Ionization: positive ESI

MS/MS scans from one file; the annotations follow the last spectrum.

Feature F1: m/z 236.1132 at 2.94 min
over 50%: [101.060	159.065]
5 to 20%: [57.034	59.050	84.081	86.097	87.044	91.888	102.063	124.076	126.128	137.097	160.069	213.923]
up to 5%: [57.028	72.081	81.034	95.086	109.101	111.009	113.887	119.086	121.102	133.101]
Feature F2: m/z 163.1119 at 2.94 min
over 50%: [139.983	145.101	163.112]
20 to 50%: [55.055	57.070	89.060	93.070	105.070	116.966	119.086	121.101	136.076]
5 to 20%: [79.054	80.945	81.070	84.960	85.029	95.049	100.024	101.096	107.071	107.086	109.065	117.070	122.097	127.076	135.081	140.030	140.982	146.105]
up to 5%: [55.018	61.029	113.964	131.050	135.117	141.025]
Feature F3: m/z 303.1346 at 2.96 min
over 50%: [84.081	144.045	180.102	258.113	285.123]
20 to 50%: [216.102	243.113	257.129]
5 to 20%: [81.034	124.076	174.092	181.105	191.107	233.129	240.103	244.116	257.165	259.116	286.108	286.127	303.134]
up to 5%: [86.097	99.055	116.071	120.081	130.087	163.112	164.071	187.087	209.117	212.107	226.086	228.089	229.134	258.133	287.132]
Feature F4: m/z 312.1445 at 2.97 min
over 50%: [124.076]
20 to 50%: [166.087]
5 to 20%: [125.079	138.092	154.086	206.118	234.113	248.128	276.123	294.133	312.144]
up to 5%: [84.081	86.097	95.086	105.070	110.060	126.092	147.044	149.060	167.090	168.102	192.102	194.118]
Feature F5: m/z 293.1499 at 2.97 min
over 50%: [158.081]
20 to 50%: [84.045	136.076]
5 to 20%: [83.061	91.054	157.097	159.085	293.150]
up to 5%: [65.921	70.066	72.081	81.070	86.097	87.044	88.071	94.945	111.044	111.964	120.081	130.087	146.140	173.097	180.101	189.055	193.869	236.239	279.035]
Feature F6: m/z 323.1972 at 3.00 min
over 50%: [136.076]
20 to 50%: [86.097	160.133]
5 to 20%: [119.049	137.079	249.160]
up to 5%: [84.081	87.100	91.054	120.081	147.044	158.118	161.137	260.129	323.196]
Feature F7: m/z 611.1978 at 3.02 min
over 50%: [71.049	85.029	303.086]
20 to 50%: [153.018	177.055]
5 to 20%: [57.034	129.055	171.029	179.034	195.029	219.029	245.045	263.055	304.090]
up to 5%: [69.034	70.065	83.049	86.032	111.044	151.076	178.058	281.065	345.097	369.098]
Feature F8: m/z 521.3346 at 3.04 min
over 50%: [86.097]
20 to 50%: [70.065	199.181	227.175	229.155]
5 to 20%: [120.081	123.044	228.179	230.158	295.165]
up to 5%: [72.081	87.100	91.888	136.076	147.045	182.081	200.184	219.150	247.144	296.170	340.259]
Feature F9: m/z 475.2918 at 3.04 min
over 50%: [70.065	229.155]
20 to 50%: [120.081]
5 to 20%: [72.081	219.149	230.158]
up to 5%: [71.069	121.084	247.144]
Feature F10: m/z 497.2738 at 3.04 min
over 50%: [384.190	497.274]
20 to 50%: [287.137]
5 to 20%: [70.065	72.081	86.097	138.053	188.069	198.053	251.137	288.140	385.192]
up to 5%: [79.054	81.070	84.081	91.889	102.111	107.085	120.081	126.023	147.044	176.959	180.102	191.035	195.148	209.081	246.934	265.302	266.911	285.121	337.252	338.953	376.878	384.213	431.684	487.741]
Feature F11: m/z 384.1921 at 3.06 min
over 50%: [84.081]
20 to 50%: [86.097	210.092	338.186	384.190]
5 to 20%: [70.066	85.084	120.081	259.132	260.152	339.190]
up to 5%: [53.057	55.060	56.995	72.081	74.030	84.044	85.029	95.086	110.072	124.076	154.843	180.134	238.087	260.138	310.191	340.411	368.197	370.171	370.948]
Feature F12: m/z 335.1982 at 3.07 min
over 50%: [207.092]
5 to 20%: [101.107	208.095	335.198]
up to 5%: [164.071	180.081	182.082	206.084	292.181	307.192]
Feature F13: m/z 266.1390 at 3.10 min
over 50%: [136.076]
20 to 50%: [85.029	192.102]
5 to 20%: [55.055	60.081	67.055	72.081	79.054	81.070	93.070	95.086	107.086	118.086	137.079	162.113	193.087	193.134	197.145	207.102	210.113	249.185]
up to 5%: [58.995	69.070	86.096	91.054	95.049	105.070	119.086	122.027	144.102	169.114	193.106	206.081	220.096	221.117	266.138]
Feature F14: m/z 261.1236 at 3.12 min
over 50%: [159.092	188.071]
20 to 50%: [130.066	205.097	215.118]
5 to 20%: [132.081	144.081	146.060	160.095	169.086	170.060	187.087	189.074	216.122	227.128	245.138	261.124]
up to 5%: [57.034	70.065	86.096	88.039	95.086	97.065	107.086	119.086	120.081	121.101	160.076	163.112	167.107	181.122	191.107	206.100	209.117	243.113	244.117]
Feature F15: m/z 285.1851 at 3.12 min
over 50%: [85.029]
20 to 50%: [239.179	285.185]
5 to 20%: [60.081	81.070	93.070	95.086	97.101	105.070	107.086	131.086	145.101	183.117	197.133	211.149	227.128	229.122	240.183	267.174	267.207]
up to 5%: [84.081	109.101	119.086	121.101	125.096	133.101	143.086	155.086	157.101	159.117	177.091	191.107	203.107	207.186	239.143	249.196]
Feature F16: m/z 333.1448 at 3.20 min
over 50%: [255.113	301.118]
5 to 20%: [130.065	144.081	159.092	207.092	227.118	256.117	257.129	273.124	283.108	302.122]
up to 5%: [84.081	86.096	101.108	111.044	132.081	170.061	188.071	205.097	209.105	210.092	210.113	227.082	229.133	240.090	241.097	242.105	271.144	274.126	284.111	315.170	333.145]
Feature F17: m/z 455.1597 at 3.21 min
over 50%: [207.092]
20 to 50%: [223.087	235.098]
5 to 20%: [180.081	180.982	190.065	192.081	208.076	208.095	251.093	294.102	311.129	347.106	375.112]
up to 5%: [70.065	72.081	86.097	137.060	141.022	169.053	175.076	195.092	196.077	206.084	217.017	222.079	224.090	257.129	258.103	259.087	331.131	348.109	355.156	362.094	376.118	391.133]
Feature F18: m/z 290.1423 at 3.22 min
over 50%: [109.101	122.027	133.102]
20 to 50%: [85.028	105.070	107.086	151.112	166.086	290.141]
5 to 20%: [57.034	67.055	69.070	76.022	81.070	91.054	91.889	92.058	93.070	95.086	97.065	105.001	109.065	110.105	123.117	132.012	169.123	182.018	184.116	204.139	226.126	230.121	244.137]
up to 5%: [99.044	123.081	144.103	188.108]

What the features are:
F1 (236.1132): Likely formula C9H14O6 ([M+NH4]+, ion C9H18NO6+).
Structure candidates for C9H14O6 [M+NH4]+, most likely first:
1,1-diacetyloxypropan-2-yl acetate, CC(=O)OC(C)C(OC(C)=O)OC(C)=O: 23%
triacetin, CC(=O)OCC(COC(C)=O)OC(C)=O: 19%
2-[1,3-bis(oxiran-2-yloxy)propan-2-yloxy]oxirane, C(OC1CO1)C(COC1CO1)OC1CO1: 4%
(3-acetyloxy-5-methyl-1,4-dioxan-2-yl) acetate, CC(=O)OC1OCC(C)OC1OC(C)=O: 3%
not listed: 51%
Assigned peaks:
57.034 C3H5O+ (loss of C6H13NO5)
59.050 C3H7O+ (loss of C6H11NO5)
87.044 C4H7O2+ (loss of C5H11NO4)
101.060 C5H9O2+ (loss of C4H9NO4)
159.065 C7H11O4+ (loss of C2H7NO2)
F2 (163.1119): Composition C11H15O+; not identified further.
Assigned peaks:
55.018 C3H3O+ (loss of C8H12)
55.055 C4H7+ (loss of C7H8O)
57.070 C4H9+ (loss of C7H6O)
79.054 C6H7+ (loss of C5H8O)
81.070 C6H9+ (loss of C5H6O)
93.070 C7H9+ (loss of C4H6O)
95.049 C6H7O+ (loss of C5H8)
105.070 C8H9+ (loss of C3H6O)
107.086 C8H11+ (loss of C3H4O)
109.065 C7H9O+ (loss of C4H6)
117.070 C9H9+ (loss of C2H6O)
119.086 C9H11+ (loss of C2H4O)
121.101 C9H13+ (loss of C2H2O)
135.081 C9H11O+ (loss of C2H4)
135.117 C10H15+ (loss of CO)
145.101 C11H13+ (loss of H2O)
163.112 C11H15O+ precursor
F3 (303.1346): Best ion formula, uncertain: C16H19N2O4+. Estimated probability 0.55.
Assigned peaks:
81.034 C5H5O+
84.081 C5H10N+
86.097 C5H12N+
99.055 C4H7N2O+
124.076 C7H10NO+ (loss of C9H9NO3)
130.087 C6H12NO2+ (loss of C10H7NO2)
144.045 C9H6NO+ (loss of C7H13NO3)
163.112 C11H15O+ (loss of C5H4N2O3)
174.092 C11H12NO+ (loss of C5H7NO3)
180.102 C10H14NO2+ (loss of C6H5NO2)
191.107 C12H15O2+ (loss of C4H4N2O2)
209.117 C12H17O3+ (loss of C4H2N2O)
216.102 C13H14NO2+ (loss of C3H5NO2)
229.134 C14H17N2O+ (loss of C2H2O3)
233.129 C13H17N2O2+ (loss of C3H2O2)
240.103 C15H14NO2+ (loss of CH5NO2)
243.113 C14H15N2O2+ (loss of C2H4O2)
257.129 C15H17N2O2+ (loss of CH2O2)
258.113 C15H16NO3+ (loss of CH3NO)
285.123 C16H17N2O3+ (loss of H2O)
286.108 C16H16NO4+ (loss of NH3)
303.134 C16H19N2O4+ precursor
F4 (312.1445): Composition C15H22NO6+; not identified further.
Assigned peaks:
86.097 C5H12N+
124.076 C7H10NO+ (loss of C8H12O5)
138.092 C8H12NO+ (loss of C7H10O5)
154.086 C8H12NO2+ (loss of C7H10O4)
166.087 C9H12NO2+ (loss of C6H10O4)
168.102 C9H14NO2+ (loss of C6H8O4)
194.118 C11H16NO2+ (loss of C4H6O4)
206.118 C12H16NO2+ (loss of C3H6O4)
234.113 C13H16NO3+ (loss of C2H6O3)
248.128 C14H18NO3+ (loss of CH2O2 + H2O)
276.123 C15H18NO4+ (loss of 2 H2O)
294.133 C15H20NO5+ (loss of H2O)
312.144 C15H22NO6+ precursor
F5 (293.1499): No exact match. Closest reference: Phenylacetylglutamine, NC(=O)CCC(NC(=O)Cc1ccccc1)C(=O)O ([M+H]+ 265.1183), shifted by +28.0313 (+C2H4). Formula C15H20N2O4, [M+H]+. The formula is firmer than the structure.
Assigned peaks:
83.061 C4H7N2+
84.045 C4H6NO+
91.054 C7H7+
130.087 C6H12NO2+ (loss of C9H9NO2)
136.076 C8H10NO+ (loss of C7H11NO3)
157.097 C7H13N2O2+ (loss of C8H8O2)
158.081 C7H12NO3+ (loss of C8H9NO)
293.150 C15H21N2O4+ precursor
F6 (323.1972): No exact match. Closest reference: H-Tyr-Leu-OH, CC(C)CC(NC(=O)C(N)Cc1ccc(O)cc1)C(=O)O ([M+H]+ 295.1652), shifted by +28.0313 (+C2H4). Likely C17H26N2O4, observed as [M+H]+. The scaffold is a hypothesis.
Assigned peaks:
84.081 C5H10N+
86.097 C5H12N+
91.054 C7H7+
119.049 C8H7O+
120.081 C8H10N+
136.076 C8H10NO+ (loss of C9H17NO3)
158.118 C8H16NO2+ (loss of C9H11NO2)
160.133 C8H18NO2+ (loss of C9H9NO2)
249.160 C14H21N2O2+ (loss of C3H6O2)
323.196 C17H27N2O4+ precursor
F7 (611.1978): Neohesperidin, COc1ccc(C2CC(=O)c3c(O)cc(OC4OC(CO)C(O)C(O)C4OC4OC(C)C(O)C(O)C4O)cc3O2)cc1O or a close isomer (C28H34O15, [M+H]+). Class: Flavonoids. Estimated probability 0.98.
Structure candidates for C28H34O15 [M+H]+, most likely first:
Hesperidin, COc1ccc(C2CC(=O)c3c(O)cc(OC4OC(COC5OC(C)C(O)C(O)C5O)C(O)C(O)C4O)cc3O2)cc1O: 30%
Neohesperidin, COc1ccc(C2CC(=O)c3c(O)cc(OC4OC(CO)C(O)C(O)C4OC4OC(C)C(O)C(O)C4O)cc3O2)cc1O: 18%
Clematin, COc1cc(C2CC(=O)c3c(O)cc(OC4OC(COC5OC(C)C(O)C(O)C5O)C(O)C(O)C4O)cc3O2)ccc1O: 4%
not listed: 48%
Assigned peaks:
57.034 C3H5O+
69.034 C4H5O+
71.049 C4H7O+
85.029 C4H5O2+
129.055 C6H9O3+
153.018 C7H5O4+
171.029 C7H7O5+
177.055 C10H9O3+
179.034 C9H7O4+
195.029 C9H7O5+
219.029 C11H7O5+
245.045 C13H9O5+
263.055 C13H11O6+
303.086 C16H15O6+
F8 (521.3346): Likely formula C27H44N4O6 ([M+H]+, ion C27H45N4O6+).
Assigned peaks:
70.065 C4H8N+
86.097 C5H12N+
120.081 C8H10N+
123.044 C7H7O2+
199.181 C11H23N2O+
227.175 C12H23N2O2+
229.155 C11H21N2O3+
295.165 C15H23N2O4+
F9 (475.2918): Composition C25H39N4O5+; not identified further. Class: Polypeptides.
Assigned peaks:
70.065 C4H8N+
72.081 C4H10N+
120.081 C8H10N+
219.149 C13H19N2O+
229.155 C11H21N2O3+
F10 (497.2738): Likely formula C25H38N4O5 ([M+Na]+, ion C25H38N4NaO5+). Class: Polypeptides.
Structure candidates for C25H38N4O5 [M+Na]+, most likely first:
CCC(C)C(NC(=O)C1CCCN1C(=O)C(Cc1ccccc1)NC(=O)C(N)C(C)C)C(=O)O (in silico): 7%
CC(C)CC(NC(=O)C1CCCN1C(=O)C(Cc1ccccc1)NC(=O)C(N)C(C)C)C(=O)O (in silico): 6%
not listed: 87%
Assigned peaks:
70.065 C4H8N+
72.081 C4H10N+
81.070 C6H9+
84.081 C5H10N+
86.097 C5H12N+
120.081 C8H10N+
138.053 C5H9NNaO2+
147.044 C9H7O2+
180.102 C10H14NO2+
188.069 C9H11NNaO2+
198.053 C10H9NNaO2+
209.081 C11H13O4+
251.137 C11H20N2NaO3+
285.121 C14H18N2NaO3+
287.137 C14H20N2NaO3+
384.190 C19H27N3NaO4+ (loss of C6H11NO)
497.274 C25H38N4NaO5+ precursor
F11 (384.1921): Best ion formula, uncertain: C21H26N3O4+. Another ion of the same compound would help confirm this. Estimated probability 0.76.
Assigned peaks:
70.066 C4H8N+
84.081 C5H10N+
85.029 C4H5O2+
86.097 C5H12N+
120.081 C8H10N+
124.076 C7H10NO+
210.092 C14H12NO+ (loss of C7H14N2O3)
259.132 C14H17N3O2+•
260.152 C15H20N2O2+•
338.186 C20H24N3O2+ (loss of CH2O2)
384.190 C21H26N3O4+ precursor
F12 (335.1982): Likely formula C19H22N6 ([M+H]+, ion C19H23N6+). Class: Benzene and substituted derivatives.
Structure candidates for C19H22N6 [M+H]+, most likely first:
CCCCC(N)=NCc1ccc(-c2ccccc2-c2nn[nH]n2)cc1: 29%
CN1CCN(Cc2ccc(-c3ccccc3-c3nn[nH]n3)cc2)CC1: 17%
not listed: 54%
Assigned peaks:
101.107 C5H13N2+
207.092 C14H11N2+ (loss of C5H12N4)
335.198 C19H23N6+ precursor
F13 (266.1390): Composition C14H20NO4+; not identified further. Class: Carboxylic acids and derivatives.
Assigned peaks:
55.055 C4H7+
60.081 C3H10N+
67.055 C5H7+ (loss of C9H13NO4)
69.070 C5H9+ (loss of C9H11NO4)
72.081 C4H10N+ (loss of C10H10O4)
79.054 C6H7+ (loss of C8H13NO4)
81.070 C6H9+ (loss of C8H11NO4)
85.029 C4H5O2+ (loss of C10H15NO2)
93.070 C7H9+ (loss of C7H11NO4)
95.086 C7H11+ (loss of C7H9NO4)
105.070 C8H9+ (loss of C6H11NO4)
107.086 C8H11+ (loss of C6H9NO4)
118.086 C5H12NO2+ (loss of C9H8O2)
136.076 C8H10NO+ (loss of C6H10O3)
162.113 C7H16NO3+ (loss of C7H4O)
192.102 C11H14NO2+ (loss of C3H6O2)
193.087 C11H13O3+ (loss of C3H7NO)
206.081 C11H12NO3+ (loss of C3H8O)
207.102 C12H15O3+ (loss of C2H5NO)
210.113 C11H16NO3+ (loss of C3H4O)
220.096 C12H14NO3+ (loss of C2H6O)
266.138 C14H20NO4+ precursor
F14 (261.1236): Likely formula C14H16N2O3 ([M+H]+, ion C14H17N2O3+). Class: Carboxylic acids and derivatives. Estimated probability 0.97.
Structure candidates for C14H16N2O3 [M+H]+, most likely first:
3-(1H-indol-3-yl)-2-(propanoylamino)propanoic acid, CCC(=O)NC(Cc1c[nH]c2ccccc12)C(=O)O (in silico): 12%
not listed: 88%
Assigned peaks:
119.086 C9H11+ (loss of C5H6N2O3)
130.066 C9H8N+ (loss of C5H9NO3)
132.081 C9H10N+ (loss of C5H7NO3)
144.081 C10H10N+ (loss of C4H7NO3)
146.060 C9H8NO+ (loss of C5H9NO2)
159.092 C10H11N2+ (loss of C4H6O3)
163.112 C11H15O+ (loss of C3H2N2O2)
167.107 C10H15O2+ (loss of C4H2N2O)
169.086 C9H13O3+ (loss of C5H4N2)
170.060 C11H8NO+ (loss of C3H9NO2)
187.087 C11H11N2O+ (loss of C3H6O2)
188.071 C11H10NO2+ (loss of C3H7NO)
205.097 C11H13N2O2+ (loss of C3H4O)
215.118 C13H15N2O+ (loss of CH2O2)
261.124 C14H17N2O3+ precursor
F15 (285.1851): Composition C19H25O2+; not identified further.
Assigned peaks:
81.070 C6H9+
85.029 C4H5O2+
93.070 C7H9+ (loss of C12H16O2)
95.086 C7H11+ (loss of C12H14O2)
97.101 C7H13+ (loss of C12H12O2)
105.070 C8H9+ (loss of C11H16O2)
107.086 C8H11+ (loss of C11H14O2)
109.101 C8H13+ (loss of C11H12O2)
131.086 C10H11+ (loss of C9H14O2)
145.101 C11H13+ (loss of C8H12O2)
159.117 C12H15+ (loss of C7H10O2)
177.091 C11H13O2+ (loss of C8H12)
183.117 C14H15+ (loss of C5H10O2)
191.107 C12H15O2+ (loss of C7H10)
197.133 C15H17+ (loss of C4H8O2)
211.149 C16H19+ (loss of C3H6O2)
229.122 C15H17O2+ (loss of C4H8)
239.179 C18H23+ (loss of CH2O2)
267.174 C19H23O+ (loss of H2O)
285.185 C19H25O2+ precursor
F16 (333.1448): Likely formula C17H20N2O5 ([M+H]+, ion C17H21N2O5+). Estimated probability 0.92.
Assigned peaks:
130.065 C9H8N+
144.081 C10H10N+ (loss of C7H11NO5)
159.092 C10H11N2+ (loss of C7H10O5)
207.092 C14H11N2+ (loss of C3H10O5)
227.082 C13H11N2O2+ (loss of C4H10O3)
227.118 C14H15N2O+ (loss of C3H6O4)
255.113 C15H15N2O2+ (loss of C2H6O3)
257.129 C15H17N2O2+ (loss of C2H4O3)
273.124 C15H17N2O3+ (loss of C2H4O2)
283.108 C16H15N2O3+ (loss of CH6O2)
301.118 C16H17N2O4+ (loss of CH4O)
333.145 C17H21N2O5+ precursor
F17 (455.1597): Likely formula C22H23ClN6O3 ([M+H]+, ion C22H24ClN6O3+). Class: Azoles. Estimated probability 0.94.
Assigned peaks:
180.081 C13H10N+
190.065 C14H8N+
192.081 C14H10N+
207.092 C14H11N2+
208.076 C14H10NO+
223.087 C14H11N2O+
235.098 C14H11N4+
251.093 C14H11N4O+
294.102 C20H12N3+ (loss of C2H12ClN3O3)
311.129 C20H15N4+ (loss of C2H9ClN2O3)
347.106 C20H16ClN4+ (loss of C2H8N2O3)
355.156 C22H19N4O+ (loss of H5ClN2O2)
375.112 C20H16ClN6+ (loss of C2H8O3)
F18 (290.1423): Likely formula C13H23NO4S ([M+H]+, ion C13H24NO4S+). Class: Carboxylic acids and derivatives. Estimated probability 0.91.
Assigned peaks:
57.034 C3H5O+
67.055 C5H7+
69.070 C5H9+
76.022 C2H6NS+
81.070 C6H9+
85.028 C4H5O2+
91.054 C7H7+ (loss of C6H17NO4S)
93.070 C7H9+ (loss of C6H15NO4S)
95.086 C7H11+ (loss of C6H13NO4S)
97.065 C6H9O+ (loss of C7H15NO3S)
99.044 C5H7O2+ (loss of C8H17NO2S)
105.001 C3H5O2S+ (loss of C10H19NO2)
105.070 C8H9+ (loss of C5H15NO4S)
107.086 C8H11+ (loss of C5H13NO4S)
109.065 C7H9O+ (loss of C6H15NO3S)
109.101 C8H13+ (loss of C5H11NO4S)
122.027 C3H8NO2S+ (loss of C10H16O2)
123.081 C8H11O+ (loss of C5H13NO3S)
123.117 C9H15+ (loss of C4H9NO4S)
132.012 C4H6NO2S+ (loss of C9H18O2)
133.102 C10H13+ (loss of C3H11NO4S)
144.103 C7H14NO2+ (loss of C6H10O2S)
151.112 C10H15O+ (loss of C3H9NO3S)
166.086 C9H12NO2+ (loss of C4H12O2S)
169.123 C10H17O2+ (loss of C3H7NO2S)
184.116 C10H18NS+ (loss of C3H6O4)
188.108 C12H14NO+ (loss of CH10O3S)
204.139 C13H18NO+ (loss of H6O3S)
226.126 C12H20NOS+ (loss of CH2O2 + H2O)
230.121 C11H20NO2S+ (loss of C2H4O2)
244.137 C12H22NO2S+ (loss of CH2O2)
290.141 C13H24NO4S+ precursor
